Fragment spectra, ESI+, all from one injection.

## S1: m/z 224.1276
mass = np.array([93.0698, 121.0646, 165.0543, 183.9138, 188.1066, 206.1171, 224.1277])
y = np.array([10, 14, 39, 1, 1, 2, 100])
assignment = ["C7H9+ (C5H9NO3 lost)", "C8H9O+ (C4H9NO2 lost)", "C9H9O3+ (C3H9N lost)", "", "", "C12H16NO2+ (H2O lost)", "C12H18NO3+ precursor"]
-> Ion formula C12H18NO3+; adduct and structure open. Confidence 1.00. Retention time: 0.4 min.

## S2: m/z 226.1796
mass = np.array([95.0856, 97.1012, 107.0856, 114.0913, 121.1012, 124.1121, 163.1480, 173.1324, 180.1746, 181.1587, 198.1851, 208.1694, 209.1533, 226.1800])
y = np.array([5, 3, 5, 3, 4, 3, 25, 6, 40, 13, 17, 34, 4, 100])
assignment = ["C7H11+ (C6H13NO2 lost)", "C7H13+ (C6H11NO2 lost)", "C8H11+ (C5H13NO2 lost)", "C6H12NO+ (C7H12O lost)", "C9H13+ (C4H11NO2 lost)", "C8H14N+ (C5H10O2 lost)", "C12H19+ (CH5NO2 lost)", "C13H17+ (2 H2O + NH3 lost)", "C12H22N+ (CH2O2 lost)", "C12H21O+ (CH3NO lost)", "C12H24NO+ (CO lost)", "C13H22NO+ (H2O lost)", "C13H21O2+ (NH3 lost)", "C13H24NO2+ precursor"]
-> Ion formula C13H24NO2+; adduct and structure open. Confidence 1.00. Retention time: 4.0 min.

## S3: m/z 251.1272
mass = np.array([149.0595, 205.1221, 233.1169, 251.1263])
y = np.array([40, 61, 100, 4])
assignment = ["C9H9O2+ (C5H10O2 lost)", "C13H17O2+ (CH2O2 lost)", "C14H17O3+ (H2O lost)", "C14H19O4+ precursor"]
-> Likely formula C14H18O4 ([M+H]+, ion C14H19O4+). Confidence 0.99. Retention time: 4.0 min.
Possible structures for C14H18O4 [M+H]+ (probability): 5-(4-ethoxyphenyl)-3-methyl-5-oxopentanoic acid, CCOc1ccc(C(=O)CC(C)CC(=O)O)cc1, p=22% | 6-(4-ethoxyphenyl)-6-oxohexanoic acid, CCOc1ccc(C(=O)CCCCC(=O)O)cc1, p=17% | something else, p=61%

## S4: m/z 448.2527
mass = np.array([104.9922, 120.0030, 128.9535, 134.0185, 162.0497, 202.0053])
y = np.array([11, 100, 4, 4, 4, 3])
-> Unknown. Retention time: 3.3 min.

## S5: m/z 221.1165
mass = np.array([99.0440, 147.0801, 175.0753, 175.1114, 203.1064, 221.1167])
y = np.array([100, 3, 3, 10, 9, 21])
assignment = ["C5H7O2+ (C8H10O lost)", "", "", "C12H15O+ (CH2O2 lost)", "C13H15O2+ (H2O lost)", "C13H17O3+ precursor"]
-> Ion formula C13H17O3+; adduct and structure open. Confidence 1.00. Retention time: 6.3 min.

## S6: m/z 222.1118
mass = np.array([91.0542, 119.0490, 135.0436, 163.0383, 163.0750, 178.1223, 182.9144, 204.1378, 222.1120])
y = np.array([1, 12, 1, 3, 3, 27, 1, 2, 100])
assignment = ["C7H7+ (C5H9NO3 lost)", "C8H7O+ (C4H9NO2 lost)", "C8H7O2+ (C4H9NO lost)", "C9H7O3+ (C3H9N lost)", "C10H11O2+ (C2H5NO lost)", "C11H16NO+ (CO2 lost)", "", "", "C12H16NO3+ precursor"]
-> Ion formula C12H16NO3+; adduct and structure open. Confidence 1.00. Retention time: 2.6 min.

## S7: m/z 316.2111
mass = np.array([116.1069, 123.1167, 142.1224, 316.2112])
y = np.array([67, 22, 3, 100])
assignment = ["C6H14NO+", "C9H15+ (C7H15NO5 lost)", "C8H16NO+ (C8H14O4 lost)", "C16H30NO5+ precursor"]
-> Likely formula C16H29NO5 ([M+H]+, ion C16H30NO5+). Confidence 0.99. Retention time: 3.8 min.
Possible structures for C16H29NO5 [M+H]+ (probability): CCCON1C(C)(C)CC(OC(=O)CCC(=O)O)CC1(C)C, p=7% | COCCN1C(C)(C)CC(OC(=O)CCC(=O)O)CC1(C)C (in silico), p=6% | something else, p=87%

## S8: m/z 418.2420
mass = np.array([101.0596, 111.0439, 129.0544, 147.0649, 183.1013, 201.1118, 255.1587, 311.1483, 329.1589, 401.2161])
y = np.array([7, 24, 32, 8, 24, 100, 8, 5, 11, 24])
assignment = ["C5H9O2+", "C6H7O2+", "C6H9O3+", "C6H11O4+", "C10H15O3+", "C10H17O4+", "C14H23O4+ (C6H13NO4 lost)", "", "", "C20H33O8+ (NH3 lost)"]
-> C20H32O8, [M+NH4]+: (AA-BD)2 cylic or an isomer (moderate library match). O=C1CCCCC(=O)OCCCCOC(=O)CCCCC(=O)OCCCCO1. Retention time: 7.6 min.

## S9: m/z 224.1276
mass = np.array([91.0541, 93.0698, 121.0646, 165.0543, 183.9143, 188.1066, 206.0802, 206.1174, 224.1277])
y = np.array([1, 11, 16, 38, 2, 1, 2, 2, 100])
assignment = ["", "C7H9+ (C5H9NO3 lost)", "C8H9O+ (C4H9NO2 lost)", "C9H9O3+ (C3H9N lost)", "", "", "", "C12H16NO2+ (H2O lost)", "C12H18NO3+ precursor"]
-> Ion formula C12H18NO3+; adduct and structure open. Confidence 1.00. Retention time: 2.6 min.

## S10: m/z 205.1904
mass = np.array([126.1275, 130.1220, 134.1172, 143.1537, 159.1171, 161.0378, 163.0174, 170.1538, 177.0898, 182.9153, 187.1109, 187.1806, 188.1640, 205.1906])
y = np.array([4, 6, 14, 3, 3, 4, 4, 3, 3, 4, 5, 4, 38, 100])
assignment = ["C8H16N+ (C2H9NO2 lost)", "C7H16NO+ (C3H9NO lost)", "C6H16NO2+ (C4H9N lost)", "C8H19N2+ (C2H6O2 lost)", "", "", "", "C10H20NO+ (H2O + NH3 lost)", "", "", "", "C10H23N2O+ (H2O lost)", "C10H22NO2+ (NH3 lost)", "C10H25N2O2+ precursor"]
-> Ion formula C10H25N2O2+; adduct and structure open. Confidence 0.98. Retention time: 0.1 min.

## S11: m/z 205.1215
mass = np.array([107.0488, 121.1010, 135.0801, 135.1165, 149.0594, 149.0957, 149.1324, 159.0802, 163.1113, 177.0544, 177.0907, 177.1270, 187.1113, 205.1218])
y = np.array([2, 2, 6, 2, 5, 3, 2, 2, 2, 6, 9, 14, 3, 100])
assignment = ["C7H7O+ (C6H10O lost)", "C9H13+ (C4H4O2 lost)", "C9H11O+ (C4H6O lost)", "C10H15+ (C3H2O2 lost)", "C9H9O2+ (C4H8 lost)", "C10H13O+ (C3H4O lost)", "C11H17+ (C2O2 lost)", "C11H11O+ (C2H6O lost)", "C11H15O+ (C2H2O lost)", "", "C11H13O2+ (C2H4 lost)", "C12H17O+ (CO lost)", "C13H15O+ (H2O lost)", "C13H17O2+ precursor"]
-> Ion formula C13H17O2+; adduct and structure open. Confidence 0.99. Retention time: 10.0 min.
Possible structures for C13H16O2 [M+H]+ (probability): 4-ethoxy-5,6,7,8-tetrahydronaphthalene-1-carbaldehyde, CCOc1ccc(C=O)c2c1CCCC2, p=9% | 6,8-diethyl-3,4-dihydrochromen-2-one, CCc1cc(CC)c2c(c1)CCC(=O)O2, p=4% | something else, p=87%

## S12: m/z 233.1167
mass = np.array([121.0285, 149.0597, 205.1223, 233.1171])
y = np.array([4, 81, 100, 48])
assignment = ["C7H5O2+ (C7H12O lost)", "C9H9O2+ (C5H8O lost)", "C13H17O2+ (CO lost)", "C14H17O3+ precursor"]
-> Ion formula C14H17O3+; adduct and structure open. Confidence 1.00. Retention time: 4.1 min.

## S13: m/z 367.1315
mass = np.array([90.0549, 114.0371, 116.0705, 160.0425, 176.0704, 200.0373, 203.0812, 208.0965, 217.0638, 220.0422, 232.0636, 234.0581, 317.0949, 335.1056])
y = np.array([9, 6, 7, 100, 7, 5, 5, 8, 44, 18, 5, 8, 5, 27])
assignment = ["C3H8NO2+", "C5H8NS+", "C5H10NO2+", "C6H10NO2S+", "C10H10NO2+ (C7H13NO3S lost)", "C8H10NO3S+ (C9H13NO2 lost)", "C11H11N2O2+ (C6H12O3S lost)", "C11H14NO3+ (C6H9NO2S lost)", "", "C11H10NO2S+ (C6H13NO3 lost)", "C9H14NO4S+ (C8H9NO lost)", "C12H12NO2S+ (C5H11NO3 lost)", "C16H17N2O3S+ (CH6O2 lost)", "C16H19N2O4S+ (CH4O lost)"]
-> Likely formula C17H22N2O5S ([M+H]+, ion C17H23N2O5S+). Class: Carboxylic acids and derivatives. Confidence 0.98. Retention time: 2.8 min.
Possible structures for C17H22N2O5S [M+H]+ (probability): COC(=O)C(NC(=O)Cc1ccccc1)C1NC(C(=O)O)C(C)(C)S1, p=56% | something else, p=44%

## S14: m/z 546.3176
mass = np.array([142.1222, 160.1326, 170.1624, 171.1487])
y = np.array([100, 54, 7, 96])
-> No confident match or formula. Retention time: 10.3 min.

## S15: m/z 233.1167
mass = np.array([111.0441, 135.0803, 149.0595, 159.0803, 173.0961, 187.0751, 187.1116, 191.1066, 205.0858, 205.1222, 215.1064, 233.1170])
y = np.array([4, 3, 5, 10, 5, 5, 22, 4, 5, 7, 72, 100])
assignment = ["C6H7O2+ (C8H10O lost)", "C9H11O+ (C5H6O2 lost)", "C9H9O2+ (C5H8O lost)", "C11H11O+ (C3H6O2 lost)", "C12H13O+ (C2H4O2 lost)", "C12H11O2+ (C2H6O lost)", "C13H15O+ (CH2O2 lost)", "C12H15O2+ (C2H2O lost)", "C12H13O3+ (C2H4 lost)", "C13H17O2+ (CO lost)", "C14H15O2+ (H2O lost)", "C14H17O3+ precursor"]
-> Ion formula C14H17O3+; adduct and structure open. Confidence 0.99. Retention time: 7.0 min.

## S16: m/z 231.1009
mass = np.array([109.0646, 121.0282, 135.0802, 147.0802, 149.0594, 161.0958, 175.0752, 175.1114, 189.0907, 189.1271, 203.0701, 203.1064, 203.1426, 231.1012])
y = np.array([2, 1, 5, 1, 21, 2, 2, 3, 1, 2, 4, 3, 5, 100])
assignment = ["C7H9O+ (C7H6O2 lost)", "C7H5O2+ (C7H10O lost)", "C9H11O+ (C5H4O2 lost)", "C10H11O+ (C4H4O2 lost)", "C9H9O2+ (C5H6O lost)", "C11H13O+ (C3H2O2 lost)", "C11H11O2+ (C3H4O lost)", "C12H15O+ (C2O2 lost)", "C12H13O2+ (C2H2O lost)", "", "C12H11O3+ (C2H4 lost)", "C13H15O2+ (CO lost)", "", "C14H15O3+ precursor"]
-> Ion formula C14H15O3+; adduct and structure open. Confidence 1.00. Retention time: 7.6 min.

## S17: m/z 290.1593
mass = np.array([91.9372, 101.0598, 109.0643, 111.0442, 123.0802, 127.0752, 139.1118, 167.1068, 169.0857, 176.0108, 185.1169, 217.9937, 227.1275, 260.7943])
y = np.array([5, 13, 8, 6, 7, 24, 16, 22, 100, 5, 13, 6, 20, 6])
assignment = ["", "C5H9O2+ (C8H15NO4 lost)", "C7H9O+ (C6H15NO5 lost)", "C6H7O2+ (C7H17NO4 lost)", "C8H11O+ (C5H13NO5 lost)", "C7H11O2+ (C6H13NO4 lost)", "C9H15O+ (C4H9NO5 lost)", "C10H15O2+ (C3H9NO4 lost)", "C9H13O3+ (C4H11NO3 lost)", "", "C10H17O3+ (C3H7NO3 lost)", "", "C12H19O4+ (CH5NO2 lost)", ""]
-> Likely formula C13H20O6 ([M+NH4]+, ion C13H24NO6+). Confidence 0.90. Retention time: 1.0 min.
Possible structures for C13H20O6 [M+NH4]+ (probability): 6,8-dioxotridecanedioic acid, O=C(O)CCCCC(=O)CC(=O)CCCCC(=O)O, p=5% | CCC1CC(=O)OC(C)CC(=O)OC(C)CC(=O)O1, p=3% | CC(C)(CC(=O)CC(=O)CC(C)(C)C(=O)O)C(=O)O (in silico), p=3% | something else, p=89%

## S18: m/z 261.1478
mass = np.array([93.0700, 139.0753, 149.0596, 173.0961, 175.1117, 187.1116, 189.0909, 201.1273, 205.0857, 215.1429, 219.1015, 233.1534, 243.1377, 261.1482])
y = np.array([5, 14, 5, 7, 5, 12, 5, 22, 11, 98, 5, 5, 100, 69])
assignment = ["C7H9+ (C9H12O3 lost)", "", "C9H9O2+ (C7H12O lost)", "C12H13O+ (C4H8O2 lost)", "C12H15O+ (C4H6O2 lost)", "C13H15O+ (C3H6O2 lost)", "C12H13O2+ (C4H8O lost)", "C14H17O+ (C2H4O2 lost)", "C12H13O3+ (C4H8 lost)", "C15H19O+ (CH2O2 lost)", "C13H15O3+ (C3H6 lost)", "C15H21O2+ (CO lost)", "C16H19O2+ (H2O lost)", "C16H21O3+ precursor"]
-> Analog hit: parthenolide | C=C1C(=O)OC2C1CCC(C)=CCCC1(C)OC21 | [M+H-H2O]+ | delta +30.0106 | +CH2O. Ion formula C16H21O3+. The link is tentative. Retention time: 10.5 min.

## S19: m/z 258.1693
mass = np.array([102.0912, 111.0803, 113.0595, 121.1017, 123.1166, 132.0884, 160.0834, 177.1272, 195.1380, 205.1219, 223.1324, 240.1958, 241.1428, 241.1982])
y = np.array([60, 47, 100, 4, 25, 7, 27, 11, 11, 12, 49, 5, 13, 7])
assignment = ["", "C7H11O+ (C6H13NO3 lost)", "C6H9O2+ (C7H15NO2 lost)", "C9H13+ (C4H11NO4 lost)", "C9H15+ (C4H9NO4 lost)", "", "", "C12H17O+ (CH7NO3 lost)", "C12H19O2+ (CH5NO2 lost)", "C13H17O2+ (2 H2O + NH3 lost)", "C13H19O3+ (H2O + NH3 lost)", "", "C13H21O4+ (NH3 lost)", ""]
-> Ion formula C13H24NO4+; adduct and structure open. Confidence 1.00. Retention time: 5.7 min.

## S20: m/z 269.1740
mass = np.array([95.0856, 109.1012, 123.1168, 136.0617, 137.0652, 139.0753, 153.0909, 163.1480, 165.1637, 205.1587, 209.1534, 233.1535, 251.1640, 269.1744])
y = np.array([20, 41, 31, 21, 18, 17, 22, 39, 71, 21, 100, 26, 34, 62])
assignment = ["C7H11+ (C8H14O4 lost)", "C8H13+ (C7H12O4 lost)", "C9H15+ (C6H10O4 lost)", "", "", "C8H11O2+ (C7H14O2 lost)", "C9H13O2+ (C6H12O2 lost)", "C12H19+ (C3H6O4 lost)", "C12H21+ (C3H4O4 lost)", "C14H21O+ (CH2O2 + H2O lost)", "C13H21O2+ (C2H4O2 lost)", "C15H21O2+ (2 H2O lost)", "C15H23O3+ (H2O lost)", "C15H25O4+ precursor"]
-> Ion formula C15H25O4+; adduct and structure open. Confidence 0.99. Retention time: 2.7 min.

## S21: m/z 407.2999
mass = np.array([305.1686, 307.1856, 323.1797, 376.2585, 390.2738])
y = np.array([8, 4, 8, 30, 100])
assignment = ["", "", "", "C21H34N3O3+ (CH5N lost)", "C22H36N3O3+ (NH3 lost)"]
-> Ion formula probably C22H39N4O3+. Confidence 0.63. Retention time: 9.8 min.

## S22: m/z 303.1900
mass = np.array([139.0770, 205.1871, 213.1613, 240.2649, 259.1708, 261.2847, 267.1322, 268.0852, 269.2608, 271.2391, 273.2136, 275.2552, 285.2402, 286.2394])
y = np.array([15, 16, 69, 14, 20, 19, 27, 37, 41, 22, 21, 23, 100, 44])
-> Not annotated. Retention time: 5.1 min.

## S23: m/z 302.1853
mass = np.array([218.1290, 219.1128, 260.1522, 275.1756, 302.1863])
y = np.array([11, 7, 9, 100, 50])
assignment = ["C12H16N3O+ (C5H8O lost)", "C12H15N2O2+ (C5H9N lost)", "", "C16H23N2O2+ (HCN lost)", "C17H24N3O2+ precursor"]
-> Likely formula C17H23N3O2 ([M+H]+, ion C17H24N3O2+). Confidence 0.95. Retention time: 8.3 min.

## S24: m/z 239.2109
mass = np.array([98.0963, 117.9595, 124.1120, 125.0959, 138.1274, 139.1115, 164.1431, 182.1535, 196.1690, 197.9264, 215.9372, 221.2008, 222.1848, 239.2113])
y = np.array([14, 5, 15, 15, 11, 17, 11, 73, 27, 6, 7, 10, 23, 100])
assignment = ["C6H12N+ (C8H15NO lost)", "", "C8H14N+ (C6H13NO lost)", "C8H13O+ (C6H14N2 lost)", "C9H16N+ (C5H11NO lost)", "C9H15O+ (C5H12N2 lost)", "C11H18N+ (C3H9NO lost)", "C11H20NO+ (C3H7N lost)", "C12H22NO+ (C2H5N lost)", "", "", "C14H25N2+ (H2O lost)", "C14H24NO+ (NH3 lost)", "C14H27N2O+ precursor"]
-> Ion formula C14H27N2O+; adduct and structure open. Confidence 0.95. Retention time: 0.9 min.

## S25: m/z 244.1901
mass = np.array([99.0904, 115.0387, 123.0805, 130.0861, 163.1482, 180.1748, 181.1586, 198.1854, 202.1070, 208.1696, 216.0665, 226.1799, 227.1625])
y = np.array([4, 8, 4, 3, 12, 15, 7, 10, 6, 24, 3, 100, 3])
assignment = ["", "C5H7O3+ (C8H19N lost)", "", "", "C12H19+ (CH7NO3 lost)", "C12H22N+ (CH2O2 + H2O lost)", "C12H21O+ (CH5NO2 lost)", "C12H24NO+ (CH2O2 lost)", "", "C13H22NO+ (2 H2O lost)", "", "C13H24NO2+ (H2O lost)", ""]
-> Likely formula C13H25NO3 ([M+H]+, ion C13H26NO3+). Confidence 0.96. Retention time: 4.1 min.
Possible structures for C13H25NO3 [M+H]+ (probability): 13-amino-13-oxotridecanoic acid, NC(=O)CCCCCCCCCCCC(=O)O (in silico), p=8% | N-Undecanoylglycine, CCCCCCCCCCC(=O)NCC(=O)O, p=5% | NCCCC(=O)CCCCCCCCC(=O)O (in silico), p=4% | something else, p=83%

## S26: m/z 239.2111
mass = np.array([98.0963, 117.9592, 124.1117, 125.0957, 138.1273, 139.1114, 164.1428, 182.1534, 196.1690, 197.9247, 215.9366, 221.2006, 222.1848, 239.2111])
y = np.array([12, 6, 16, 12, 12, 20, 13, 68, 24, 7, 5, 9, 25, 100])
assignment = ["C6H12N+ (C8H15NO lost)", "", "C8H14N+ (C6H13NO lost)", "C8H13O+ (C6H14N2 lost)", "C9H16N+ (C5H11NO lost)", "C9H15O+ (C5H12N2 lost)", "C11H18N+ (C3H9NO lost)", "C11H20NO+ (C3H7N lost)", "C12H22NO+ (C2H5N lost)", "", "", "C14H25N2+ (H2O lost)", "C14H24NO+ (NH3 lost)", "C14H27N2O+ precursor"]
-> Ion formula C14H27N2O+; adduct and structure open. Confidence 0.95. Retention time: 2.0 min.

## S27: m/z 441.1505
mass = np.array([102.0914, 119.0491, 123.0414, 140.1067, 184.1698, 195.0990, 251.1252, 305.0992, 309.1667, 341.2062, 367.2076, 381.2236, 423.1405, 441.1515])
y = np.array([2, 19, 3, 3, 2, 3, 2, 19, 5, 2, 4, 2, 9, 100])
assignment = ["", "C8H7O+", "C5H8NaO2+", "", "", "C9H16NaO3+", "C12H20NaO4+ (C10H6O4 lost)", "C14H18NaO6+ (C8H8O2 lost)", "", "", "", "", "C22H24NaO7+ (H2O lost)", "C22H26NaO8+ precursor"]
-> Likely formula C22H26O8 ([M+Na]+, ion C22H26NaO8+). Confidence 0.91. Retention time: 5.5 min.
Possible structures for C22H26O8 [M+Na]+ (probability): Cc1ccc(C(=O)OCC(O)C(O)C(O)C(O)COC(=O)c2ccc(C)cc2)cc1 (in silico), p=13% | O=C(Cc1ccccc1)OCC(O)C(O)C(O)C(O)COC(=O)Cc1ccccc1, p=3% | something else, p=84%

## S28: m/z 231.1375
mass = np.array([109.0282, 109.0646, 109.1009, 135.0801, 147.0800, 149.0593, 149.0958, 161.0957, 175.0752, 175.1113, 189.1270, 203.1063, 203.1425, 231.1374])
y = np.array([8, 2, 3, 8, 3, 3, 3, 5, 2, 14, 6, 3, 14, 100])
assignment = ["C6H5O2+ (C9H14 lost)", "C7H9O+ (C8H10O lost)", "C8H13+ (C7H6O2 lost)", "C9H11O+ (C6H8O lost)", "C10H11O+ (C5H8O lost)", "C9H9O2+ (C6H10 lost)", "C10H13O+ (C5H6O lost)", "C11H13O+ (C4H6O lost)", "C11H11O2+ (C4H8 lost)", "C12H15O+ (C3H4O lost)", "C13H17O+ (C2H2O lost)", "C13H15O2+ (C2H4 lost)", "C14H19O+ (CO lost)", "C15H19O2+ precursor"]
-> Ion formula C15H19O2+; adduct and structure open. Confidence 1.00. Retention time: 9.9 min.

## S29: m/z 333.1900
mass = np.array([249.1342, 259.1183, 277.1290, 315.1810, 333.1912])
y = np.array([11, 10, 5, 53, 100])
assignment = ["C12H17N4O2+ (C5H8O lost)", "C13H15N4O2+ (C4H10O lost)", "C13H17N4O3+ (C4H8 lost)", "C17H23N4O2+ (H2O lost)", "C17H25N4O3+ precursor"]
-> Likely formula C17H24N4O3 ([M+H]+, ion C17H25N4O3+). Confidence 0.99. Retention time: 6.5 min.
Possible structures for C17H24N4O3 [M+H]+ (probability): CN(C)c1cc2c(cc1NC(=O)C(C)(C)C)n(C)c(=O)c(=O)n2C, p=13% | CC(C)c1cnc2c(c1NC(=O)C(C)(C)C)c(=O)n(C)c(=O)n2C, p=7% | CCCc1cnc2c(c1NC(=O)C(C)(C)C)c(=O)n(C)c(=O)n2C, p=5% | something else, p=75%

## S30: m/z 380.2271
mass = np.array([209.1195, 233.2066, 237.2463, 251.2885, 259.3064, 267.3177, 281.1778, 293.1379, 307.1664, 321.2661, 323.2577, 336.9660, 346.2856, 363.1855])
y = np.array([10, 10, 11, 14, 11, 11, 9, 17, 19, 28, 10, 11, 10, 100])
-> No annotation. Retention time: 4.8 min.

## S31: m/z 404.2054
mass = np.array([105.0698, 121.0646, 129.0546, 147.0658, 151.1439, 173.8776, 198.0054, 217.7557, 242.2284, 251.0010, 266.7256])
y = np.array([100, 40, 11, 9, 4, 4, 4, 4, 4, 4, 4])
assignment = ["C8H9+", "C8H9O+", "C6H9O3+", "C6H11O4+", "", "", "", "", "", "", ""]
-> Likely formula C22H26O6 ([M+NH4]+, ion C22H30NO6+). Confidence 0.94. Retention time: 7.8 min.
Possible structures for C22H26O6 [M+NH4]+ (probability): Cc1ccc(C2OC3COC(c4ccc(C)cc4)OC3C(C(O)CO)O2)cc1, p=47% | Cc1ccc(C2OCC(C(O)C(O)C3COC(c4ccc(C)cc4)O3)O2)cc1, p=9% | Cc1ccccc1C1OC2COC(c3ccccc3C)OC2C(C(O)CO)O1, p=4% | Cc1ccc(C2OCC(C3OC(c4ccc(C)cc4)OC3C(O)CO)O2)cc1, p=3% | something else, p=37%

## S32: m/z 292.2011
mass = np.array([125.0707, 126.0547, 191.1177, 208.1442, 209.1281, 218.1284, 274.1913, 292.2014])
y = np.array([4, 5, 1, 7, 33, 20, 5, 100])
assignment = ["C6H9N2O+ (C10H17NO lost)", "C6H8NO2+ (C10H18N2 lost)", "", "C11H18N3O+ (C5H8O lost)", "C11H17N2O2+ (C5H9N lost)", "C12H16N3O+ (C4H10O lost)", "C16H24N3O+ (H2O lost)", "C16H26N3O2+ precursor"]
-> Likely formula C16H25N3O2 ([M+H]+, ion C16H26N3O2+). Confidence 0.98. Retention time: 8.1 min.

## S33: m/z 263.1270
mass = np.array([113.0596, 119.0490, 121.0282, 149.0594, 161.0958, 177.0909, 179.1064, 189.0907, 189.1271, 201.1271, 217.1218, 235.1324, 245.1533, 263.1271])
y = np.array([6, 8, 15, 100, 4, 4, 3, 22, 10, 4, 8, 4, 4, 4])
assignment = ["C6H9O2+ (C9H10O2 lost)", "C8H7O+ (C7H12O3 lost)", "C7H5O2+ (C8H14O2 lost)", "C9H9O2+ (C6H10O2 lost)", "", "C11H13O2+ (C4H6O2 lost)", "", "C12H13O2+ (C3H6O2 lost)", "C13H17O+ (C2H2O3 lost)", "C14H17O+ (CH2O3 lost)", "C14H17O2+ (CH2O2 lost)", "C14H19O3+ (CO lost)", "", "C15H19O4+ precursor"]
-> Ion formula C15H19O4+; adduct and structure open. Confidence 1.00. Retention time: 7.2 min.

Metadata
Organism: Homo sapiens
Instrument: LTQ Orbitrap Velos
Preparation in this study: MPLEx chloroform/methanol extraction; lipid (organic) phase analysed by LC-MS/MS on LTQ Orbitrap Velos, positive mode, HSS T3 column.
This injection: method: lipidomics, positive mode, LTQ Orbitrap Velos, HSS T3 column; time: 48 h; extract: MPLEx chloroform/methanol, organic phase; treatment: mock infection; material: primary human airway epithelial cells
Study: Primary human airway epithelial cells lipidome response to an icMERS coronavirus
Repository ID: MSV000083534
